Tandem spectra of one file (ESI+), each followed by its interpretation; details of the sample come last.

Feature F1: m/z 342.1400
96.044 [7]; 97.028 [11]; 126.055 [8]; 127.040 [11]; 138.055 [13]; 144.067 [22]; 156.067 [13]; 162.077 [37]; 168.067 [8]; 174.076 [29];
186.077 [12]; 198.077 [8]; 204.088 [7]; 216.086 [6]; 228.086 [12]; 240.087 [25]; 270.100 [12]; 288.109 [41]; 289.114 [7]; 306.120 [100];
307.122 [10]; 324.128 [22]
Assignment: Ion C12H24NO10+, likely [M+H]+ of C12H23NO10; structure open. (p = 0.97). Retention time: 0.2 min.
Peaks: 96.044 = C5H6NO+; 97.028 = C5H5O2+; 126.055 = C6H8NO2+; 127.040 = C6H7O3+; 138.055 = C7H8NO2+; 144.067 = C6H10NO3+; 156.067 = C7H10NO3+; 162.077 = C6H12NO4+; 168.067 = C8H10NO3+; 174.076 = C7H12NO4+; 186.077 = C8H12NO4+; 198.077 = C9H12NO4+; 204.088 = C8H14NO5+; 216.086 = C9H14NO5+; 228.086 = C10H14NO5+; 240.087 = C11H14NO5+; 270.100 = C12H16NO6+ loss of H8O4; 288.109 = C12H18NO7+ loss of 3 H2O; 306.120 = C12H20NO8+ loss of 2 H2O; 324.128 = C12H22NO9+ loss of H2O

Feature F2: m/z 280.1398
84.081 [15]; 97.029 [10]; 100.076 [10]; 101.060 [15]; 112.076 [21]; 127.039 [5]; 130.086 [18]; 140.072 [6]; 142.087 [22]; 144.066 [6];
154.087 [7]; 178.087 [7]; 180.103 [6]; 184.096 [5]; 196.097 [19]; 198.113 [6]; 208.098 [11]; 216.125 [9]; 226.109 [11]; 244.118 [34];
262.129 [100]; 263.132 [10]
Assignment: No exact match. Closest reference: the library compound, CC(CO)NC(C=O)C(O)C(O)C(O)CO ([M+H]+ 238.1285), shifted by +42.0106 (+C2H2O). Formula C11H21NO7, [M+H]+. Treat the relationship as a lead only. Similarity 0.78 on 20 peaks. Retention time: 0.3 min.
Peaks: 84.081 = C5H10N+; 97.029 = C5H5O2+; 100.076 = C5H10NO+; 112.076 = C6H10NO+; 127.039 = C6H7O3+; 130.086 = C6H12NO2+; 140.072 = C7H10NO2+; 142.087 = C7H12NO2+; 144.066 = C6H10NO3+; 154.087 = C8H12NO2+; 180.103 = C10H14NO2+; 184.096 = C9H14NO3+ loss of C2H8O4; 196.097 = C10H14NO3+ loss of CH8O4; 198.113 = C10H16NO3+ loss of CH6O4; 208.098 = C11H14NO3+ loss of H8O4; 216.125 = C10H18NO4+ loss of CH2O2 + H2O; 226.109 = C11H16NO4+ loss of 3 H2O; 244.118 = C11H18NO5+ loss of 2 H2O; 262.129 = C11H20NO6+ loss of H2O

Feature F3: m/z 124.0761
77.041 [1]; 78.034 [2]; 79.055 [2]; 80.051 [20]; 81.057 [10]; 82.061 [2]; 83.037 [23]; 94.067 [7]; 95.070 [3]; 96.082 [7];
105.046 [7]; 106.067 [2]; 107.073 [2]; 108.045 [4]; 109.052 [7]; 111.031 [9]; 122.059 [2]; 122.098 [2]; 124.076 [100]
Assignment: Ion C7H10NO+, likely [M+H]+ of C7H9NO; structure open. Likely class: Pyridines and derivatives. (p = 0.98). Retention time: 0.4 min.
Peaks: 78.034 = C5H4N+ loss of C2H6O; 79.055 = C6H7+ loss of CH3NO; 80.051 = C5H6N+ loss of C2H4O; 94.067 = C6H8N+ loss of CH2O; 96.082 = C6H10N+ loss of CO; 106.067 = C7H8N+ loss of H2O; 108.045 = C6H6NO+ loss of CH4; 124.076 = C7H10NO+ (precursor)

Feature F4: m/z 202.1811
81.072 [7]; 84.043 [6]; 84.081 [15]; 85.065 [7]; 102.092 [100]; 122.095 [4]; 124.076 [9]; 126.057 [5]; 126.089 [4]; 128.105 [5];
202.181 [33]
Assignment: C11H23NO2, [M+H]+: 4-Hydroxy-1-(2-hydroxyethyl)-2,2,6,6-tetramethylpiperidine or an isomer (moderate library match). C1C(O)CC(C)(C)N(CCO)C1(C)C. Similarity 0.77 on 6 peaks. Retention time: 0.4 min.
Peaks: 81.072 = C6H9+; 84.081 = C5H10N+; 85.065 = C5H9O+; 102.092 = C5H12NO+; 202.181 = C11H24NO2+ (precursor)

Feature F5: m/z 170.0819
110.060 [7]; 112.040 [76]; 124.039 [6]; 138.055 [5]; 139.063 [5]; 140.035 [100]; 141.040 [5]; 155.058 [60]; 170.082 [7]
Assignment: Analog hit: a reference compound | COC(=O)c1ccc(O)cn1 | [M+H]+ | delta +16.0313 | +CH4. Likely C8H11NO3, observed as [M+H]+. The link is tentative. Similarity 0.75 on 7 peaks. Retention time: 0.4 min.
Peaks: 110.060 = C6H8NO+ loss of C2H4O2; 112.040 = C5H6NO2+ loss of C3H6O; 138.055 = C7H8NO2+ loss of CH4O; 140.035 = C6H6NO3+ loss of C2H6; 170.082 = C8H12NO3+ (precursor)

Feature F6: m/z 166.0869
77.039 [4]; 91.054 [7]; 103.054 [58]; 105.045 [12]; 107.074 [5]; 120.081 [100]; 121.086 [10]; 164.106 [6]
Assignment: [M+H]+ of C9H11NO2: Phenylalanine, NC(Cc1ccccc1)C(=O)O. Likely class: Carboxylic acids and derivatives. (p = 0.91). Retention time: 0.5 min.
Ranked candidates for C9H11NO2 [M+H]+: Phenylalanine, NC(Cc1ccccc1)C(=O)O 91%; not listed 9%
Peaks: 77.039 = C6H5+ phenyl; 91.054 = C7H7+ benzyl/tropylium; 103.054 = C8H7+ loss of CH5NO2; 120.081 = C8H10N+ phenylalanine immonium

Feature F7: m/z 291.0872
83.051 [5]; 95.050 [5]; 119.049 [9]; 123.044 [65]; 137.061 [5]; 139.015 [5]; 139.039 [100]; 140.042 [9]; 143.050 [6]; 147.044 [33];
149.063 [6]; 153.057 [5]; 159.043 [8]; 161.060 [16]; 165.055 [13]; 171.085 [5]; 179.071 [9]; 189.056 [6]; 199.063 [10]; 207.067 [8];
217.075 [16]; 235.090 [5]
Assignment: Level 3: C15H14O6 | [M+H]+ | epicatechin or isomer | Oc1cc(O)c2c(c1)OC(c1ccc(O)c(O)c1)C(O)C2 Could also be 3`,4,4`,5,7-Pentahydroxyflavan (Oc1cc(O)c2c(c1)OC(c1ccc(O)c(O)c1)CC2O). Class: Phenylpropanoids and polyketides > Flavonoids. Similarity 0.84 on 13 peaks. Retention time: 0.9 min.
Peaks: 83.051 = C5H7O+; 95.050 = C6H7O+; 119.049 = C8H7O+; 123.044 = C7H7O2+; 137.061 = C8H9O2+; 139.039 = C7H7O3+; 143.050 = C10H7O+; 147.044 = C9H7O2+; 153.057 = C8H9O3+; 161.060 = C10H9O2+; 165.055 = C9H9O3+; 179.071 = C10H11O3+; 189.056 = C11H9O3+; 207.067 = C11H11O4+ loss of C4H4O2

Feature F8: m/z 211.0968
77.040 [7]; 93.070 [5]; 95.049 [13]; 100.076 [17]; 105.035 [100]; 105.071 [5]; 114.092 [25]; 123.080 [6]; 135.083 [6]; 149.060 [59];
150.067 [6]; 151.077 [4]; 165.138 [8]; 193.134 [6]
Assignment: Ion C11H15O4+, likely [M+H]+ of C11H14O4; structure open. Likely class: Benzene and substituted derivatives. (p = 0.92). Retention time: 1.1 min.
Ranked candidates for C11H14O4 [M+H]+: 2-(2-Hydroxyethoxy)ethyl benzoate, O=C(OCCOCCO)c1ccccc1 29%; 2-(methoxymethoxy)ethyl benzoate, COCOCCOC(=O)c1ccccc1 23%; not listed 48%
Peaks: 77.040 = C6H5+; 93.070 = C7H9+; 95.049 = C6H7O+; 105.035 = C7H5O+; 105.071 = C8H9+; 123.080 = C8H11O+ loss of C3H4O3; 135.083 = C9H11O+ loss of C2H4O3; 149.060 = C9H9O2+ loss of C2H6O2; 151.077 = C9H11O2+ loss of C2H4O2

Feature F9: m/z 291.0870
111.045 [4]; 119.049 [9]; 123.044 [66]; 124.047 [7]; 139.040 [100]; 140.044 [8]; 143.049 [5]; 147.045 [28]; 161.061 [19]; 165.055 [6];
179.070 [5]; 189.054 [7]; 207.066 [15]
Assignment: Neutral formula C15H14O6 ([M+H]+); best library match epicatechin, SMILES Oc1cc(O)c2c(c1)OC(c1ccc(O)c(O)c1)C(O)C2. The isomer 3`,4,4`,5,7-Pentahydroxyflavan (Oc1cc(O)c2c(c1)OC(c1ccc(O)c(O)c1)CC2O) fits about as well. Class: Phenylpropanoids and polyketides > Flavonoids. Retention time: 1.4 min.
Peaks: 111.045 = C6H7O2+; 119.049 = C8H7O+; 123.044 = C7H7O2+; 139.040 = C7H7O3+; 143.049 = C10H7O+; 147.045 = C9H7O2+; 161.061 = C10H9O2+; 165.055 = C9H9O3+; 179.070 = C10H11O3+; 189.054 = C11H9O3+; 207.066 = C11H11O4+ loss of C4H4O2

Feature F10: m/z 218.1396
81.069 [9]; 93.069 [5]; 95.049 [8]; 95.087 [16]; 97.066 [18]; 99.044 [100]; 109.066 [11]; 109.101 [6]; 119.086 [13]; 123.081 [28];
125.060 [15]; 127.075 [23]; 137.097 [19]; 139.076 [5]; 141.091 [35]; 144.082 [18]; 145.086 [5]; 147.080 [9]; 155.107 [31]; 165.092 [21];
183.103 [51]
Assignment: Ion C10H20NO4+, likely [M+NH4]+ of C10H16O4; structure open. (p = 0.97). Retention time: 1.5 min.
Ranked candidates for C10H16O4 [M+NH4]+: 6,9-dioxo-decanoic acid, CC(=O)CCC(=O)CCCCC(=O)O 32%; 4-acetyl-4-hydroxyoctane-2,7-dione, CC(=O)CCC(O)(CC(C)=O)C(C)=O 3%; not listed 65%
Peaks: 81.069 = C6H9+; 93.069 = C7H9+; 95.049 = C6H7O+; 95.087 = C7H11+; 97.066 = C6H9O+; 99.044 = C5H7O2+; 109.066 = C7H9O+; 109.101 = C8H13+; 119.086 = C9H11+ loss of CH9NO4; 123.081 = C8H11O+ loss of C2H9NO3; 125.060 = C7H9O2+ loss of C3H11NO2; 127.075 = C7H11O2+ loss of C3H9NO2; 137.097 = C9H13O+ loss of CH7NO3; 139.076 = C8H11O2+ loss of C2H9NO2; 141.091 = C8H13O2+ loss of C2H7NO2; 147.080 = C10H11O+ loss of H9NO3; 155.107 = C9H15O2+ loss of CH5NO2; 165.092 = C10H13O2+ loss of 2 H2O + NH3; 183.103 = C10H15O3+ loss of H2O + NH3

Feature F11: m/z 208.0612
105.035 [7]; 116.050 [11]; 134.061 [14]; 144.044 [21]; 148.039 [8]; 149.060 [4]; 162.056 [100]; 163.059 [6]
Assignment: Ion C10H10NO4+, likely [M+H]+ of C10H9NO4; structure open. Likely class: Indoles and derivatives. (p = 0.99). Retention time: 1.6 min.
Ranked candidates for C10H9NO4 [M+H]+: 2-(7-hydroxy-2-oxo-1,3-dihydroindol-3-yl)acetic acid, O=C(O)CC1C(=O)Nc2c(O)cccc21 14%; 2-(6-hydroxy-2-oxo-1,3-dihydroindol-3-yl)acetic acid, O=C(O)CC1C(=O)Nc2cc(O)ccc21 5%; 2-(5-hydroxy-2-oxo-1,3-dihydroindol-3-yl)acetic acid, O=C(O)CC1C(=O)Nc2ccc(O)cc21 (in silico) 3%; not listed 78%
Peaks: 105.035 = C7H5O+; 116.050 = C8H6N+ loss of C2H4O4; 134.061 = C8H8NO+ loss of C2H2O3; 144.044 = C9H6NO+ loss of CH2O2 + H2O; 148.039 = C8H6NO2+ loss of C2H4O2; 149.060 = C9H9O2+ loss of CHNO2; 162.056 = C9H8NO2+ loss of CH2O2

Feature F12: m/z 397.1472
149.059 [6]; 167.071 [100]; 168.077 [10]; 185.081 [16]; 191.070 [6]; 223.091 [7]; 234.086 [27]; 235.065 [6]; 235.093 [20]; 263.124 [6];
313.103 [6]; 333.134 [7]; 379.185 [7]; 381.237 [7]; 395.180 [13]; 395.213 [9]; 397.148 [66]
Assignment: Ion C17H26NaO9+, likely [M+Na]+ of C17H26O9; structure open. (p = 0.94). Retention time: 2.5 min.
Peaks: 167.071 = C9H11O3+; 235.093 = C11H16NaO4+; 263.124 = C13H20NaO4+; 333.134 = C16H22NaO6+ loss of CH2O2 + H2O; 397.148 = C17H26NaO9+ (precursor)

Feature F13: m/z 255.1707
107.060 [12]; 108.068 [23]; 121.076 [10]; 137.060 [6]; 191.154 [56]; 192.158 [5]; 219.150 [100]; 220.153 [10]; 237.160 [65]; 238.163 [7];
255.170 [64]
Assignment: Ion C13H23N2O3+, likely [M+H]+ of C13H22N2O3; structure open. (p = 0.70). Retention time: 2.5 min.
Ranked candidates for C13H22N2O3 [M+H]+: O=C(O)CCCCCCCCC(O)c1cnc[nH]1 (in silico) 11%; not listed 89%
Peaks: 107.060 = C6H7N2+; 121.076 = C7H9N2+; 137.060 = C8H9O2+; 191.154 = C12H19N2+ loss of CH2O2 + H2O; 219.150 = C13H19N2O+ loss of 2 H2O; 237.160 = C13H21N2O2+ loss of H2O; 255.170 = C13H23N2O3+ (precursor)

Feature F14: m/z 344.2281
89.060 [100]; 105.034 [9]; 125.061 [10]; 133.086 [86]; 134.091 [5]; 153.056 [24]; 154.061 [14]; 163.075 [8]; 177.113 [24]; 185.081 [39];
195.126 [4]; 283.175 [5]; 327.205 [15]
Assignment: [M+NH4]+ of C14H30O8: heptaethylene glycol, OCCOCCOCCOCCOCCOCCOCCO. Likely class: Organooxygen compounds. (p = 0.90). Retention time: 2.5 min.
Ranked candidates for C14H30O8 [M+NH4]+: heptaethylene glycol, OCCOCCOCCOCCOCCOCCOCCO 90%; not listed 10%
Peaks: 89.060 = C4H9O2+ from *CCOCCO; 105.034 = C7H5O+; 125.061 = C7H9O2+; 133.086 = C6H13O3+ from *CCOCCOCCO; 153.056 = C8H9O3+; 163.075 = C10H11O2+; 177.113 = C8H17O4+ from *CCOCCOCCOCCO; 185.081 = C9H13O4+; 283.175 = C12H27O7+ from *OCCOCCOCCOCCOCCOCCO; 327.205 = C14H31O8+ loss of NH3

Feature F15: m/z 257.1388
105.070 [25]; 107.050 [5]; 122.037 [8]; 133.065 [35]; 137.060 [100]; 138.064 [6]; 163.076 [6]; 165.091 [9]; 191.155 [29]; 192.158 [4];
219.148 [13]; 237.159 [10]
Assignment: Ion C13H21O5+, likely [M+H]+ of C13H20O5; structure open. (p = 0.94). Retention time: 2.6 min.
Ranked candidates for C13H20O5 [M+H]+: 2-[4-(3-Hydroxypropyl)-2-methoxyphenoxy]-1,3-propanediol, COc1cc(CCCO)ccc1OC(CO)CO 50%; not listed 50%
Peaks: 105.070 = C8H9+; 107.050 = C7H7O+; 133.065 = C9H9O+; 137.060 = C8H9O2+; 163.076 = C10H11O2+ loss of C3H10O3; 165.091 = C10H13O2+ loss of C3H8O3

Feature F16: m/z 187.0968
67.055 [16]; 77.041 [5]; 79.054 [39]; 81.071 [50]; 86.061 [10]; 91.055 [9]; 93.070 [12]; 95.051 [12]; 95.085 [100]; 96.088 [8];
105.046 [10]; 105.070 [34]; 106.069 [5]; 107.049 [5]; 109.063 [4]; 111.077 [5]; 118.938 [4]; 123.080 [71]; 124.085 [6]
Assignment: Ion C9H15O4+, likely [M+H]+ of C9H14O4; structure open. (p = 0.98). Retention time: 2.6 min.
Peaks: 67.055 = C5H7+; 79.054 = C6H7+; 81.071 = C6H9+; 91.055 = C7H7+ loss of C2H8O4; 93.070 = C7H9+ loss of C2H6O4; 95.051 = C6H7O+ loss of C3H8O3; 95.085 = C7H11+ loss of C2H4O4; 105.070 = C8H9+ loss of CH6O4; 107.049 = C7H7O+ loss of C2H8O3; 109.063 = C7H9O+ loss of C2H6O3; 123.080 = C8H11O+ loss of CH2O2 + H2O

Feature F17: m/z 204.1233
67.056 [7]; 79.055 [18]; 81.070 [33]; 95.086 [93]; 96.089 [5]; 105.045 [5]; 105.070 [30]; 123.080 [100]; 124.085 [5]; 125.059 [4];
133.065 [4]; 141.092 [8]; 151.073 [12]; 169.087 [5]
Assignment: Ion C9H18NO4+, likely [M+NH4]+ of C9H14O4; structure open. (p = 0.98). Retention time: 2.6 min.
Peaks: 67.056 = C5H7+; 79.055 = C6H7+; 81.070 = C6H9+; 95.086 = C7H11+; 105.070 = C8H9+ loss of CH9NO4; 123.080 = C8H11O+ loss of CH7NO3; 125.059 = C7H9O2+ loss of C2H9NO2; 133.065 = C9H9O+ loss of H9NO3; 141.092 = C8H13O2+ loss of CH5NO2; 169.087 = C9H13O3+ loss of H2O + NH3

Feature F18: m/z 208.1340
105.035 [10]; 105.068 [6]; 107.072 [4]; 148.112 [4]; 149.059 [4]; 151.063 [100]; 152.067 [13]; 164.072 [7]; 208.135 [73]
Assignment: Composition C12H18NO2+; not identified further. (p = 0.91). Retention time: 2.7 min.
Peaks: 105.035 = C7H5O+; 105.068 = C8H9+; 148.112 = C10H14N+ loss of C2H4O2; 149.059 = C9H9O2+ loss of C3H9N; 164.072 = C9H10NO2+ loss of C3H8; 208.135 = C12H18NO2+ (precursor)

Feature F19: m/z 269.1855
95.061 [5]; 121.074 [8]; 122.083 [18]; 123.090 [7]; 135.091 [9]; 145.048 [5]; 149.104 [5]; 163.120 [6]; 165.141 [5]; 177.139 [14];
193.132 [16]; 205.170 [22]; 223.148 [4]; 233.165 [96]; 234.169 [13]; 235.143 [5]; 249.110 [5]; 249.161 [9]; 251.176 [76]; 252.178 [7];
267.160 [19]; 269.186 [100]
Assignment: Tentative composition C14H25N2O3+. (p = 0.60). Retention time: 2.7 min.
Peaks: 95.061 = C5H7N2+; 122.083 = C4H12NO3+; 123.090 = C7H11N2+; 135.091 = C8H11N2+; 165.141 = C10H17N2+; 177.139 = C11H17N2+ loss of C3H8O3; 193.132 = C11H17N2O+ loss of C3H8O2; 205.170 = C13H21N2+ loss of CH2O2 + H2O; 233.165 = C14H21N2O+ loss of 2 H2O; 235.143 = C13H19N2O2+ loss of CH6O; 251.176 = C14H23N2O2+ loss of H2O; 269.186 = C14H25N2O3+ (precursor)

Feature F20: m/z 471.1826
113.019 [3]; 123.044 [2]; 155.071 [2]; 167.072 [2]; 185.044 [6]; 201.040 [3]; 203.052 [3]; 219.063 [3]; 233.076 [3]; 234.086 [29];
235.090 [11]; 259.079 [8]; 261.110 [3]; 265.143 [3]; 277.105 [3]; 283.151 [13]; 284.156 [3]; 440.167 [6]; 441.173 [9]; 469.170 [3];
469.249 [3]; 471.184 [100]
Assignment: Ion C20H32NaO11+, likely [M+Na]+ of C20H32O11; structure open. (p = 0.97). Retention time: 2.8 min.
Ranked candidates for C20H32O11 [M+Na]+: COc1cc(CCCO)cc(OC)c1OC(CO)COC1OC(CO)C(O)C(O)C1O (in silico) 16%; COc1cc(OC(CO)COC2OC(CO)C(O)C(O)C2O)c(OC)cc1CCCO 8%; not listed 76%
Peaks: 123.044 = C7H7O2+; 155.071 = C8H11O3+; 167.072 = C9H11O3+; 201.040 = C8H9O6+; 219.063 = C10H12NaO4+; 261.110 = C13H18NaO4+; 277.105 = C13H18NaO5+; 441.173 = C19H30NaO10+ loss of CH2O; 471.184 = C20H32NaO11+ (precursor)

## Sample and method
Species: Homo sapiens
Acquired on: impact
Material: feces
Method: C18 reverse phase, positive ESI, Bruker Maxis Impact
Extract: methanol-water (1:1)
Clinical group: healthy
Title: SEED Grants - - Fecal
